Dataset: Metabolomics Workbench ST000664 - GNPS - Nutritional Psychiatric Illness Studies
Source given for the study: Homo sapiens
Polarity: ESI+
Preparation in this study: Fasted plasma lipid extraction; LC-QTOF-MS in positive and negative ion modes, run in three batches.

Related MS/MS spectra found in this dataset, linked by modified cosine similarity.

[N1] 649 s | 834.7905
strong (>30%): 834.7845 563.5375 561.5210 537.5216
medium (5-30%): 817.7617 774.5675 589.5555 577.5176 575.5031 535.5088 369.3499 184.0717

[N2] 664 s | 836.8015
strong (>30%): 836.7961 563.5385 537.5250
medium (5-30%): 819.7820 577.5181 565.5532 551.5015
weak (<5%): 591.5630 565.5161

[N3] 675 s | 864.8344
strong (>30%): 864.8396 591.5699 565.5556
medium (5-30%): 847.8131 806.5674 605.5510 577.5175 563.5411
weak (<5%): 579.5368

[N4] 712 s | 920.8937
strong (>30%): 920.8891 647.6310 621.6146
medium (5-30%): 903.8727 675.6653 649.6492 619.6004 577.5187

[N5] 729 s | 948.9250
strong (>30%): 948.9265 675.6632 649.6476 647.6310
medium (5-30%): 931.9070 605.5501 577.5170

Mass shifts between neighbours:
N4 = N2 +C6H12 (84.0923)
N2 = N1 +H2 (2.0109)
N5 = N4 +C2H4 (28.0313)
N4 = N3 +C4H8 (56.0593)

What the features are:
N2: Peaks explained: 563.5385 C37H71O3+, 537.5250 C35H69O3+. Lipid TG O-50:1 (C53H102O5, [M+NH4]+), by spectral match. (ether triacylglycerol)
N4: Fragments: 649.6492 C43H85O3+, 647.6310 C43H83O3+. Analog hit: TG O-50:1 | [M+NH4]+ | delta +84.0939 | +C6H12. Formula C59H114O5, [M+NH4]+. Suggests C6H12 more (longer chain). The link is tentative.
N1: Fragment formulas: 561.5210 C37H69O3+, 537.5216 C35H69O3+. Likely formula C53H100O5 ([M+NH4]+, ion C53H104NO5+). Likely class: Glycerolipids. Confidence 0.99.
N5: Assigned ions: 931.9070 C61H119O5+, 675.6632 C45H87O3+. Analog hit: TG O-52:1 | [M+NH4]+ | delta +84.0939 | +C6H12. Formula C61H118O5, [M+NH4]+. The link is tentative.
N3: Main product ions: 847.8131 C55H107O5+, 591.5699 C39H75O3+, 565.5556 C37H73O3+, 563.5411 C37H71O3+. Ion formula probably C55H110NO5+.
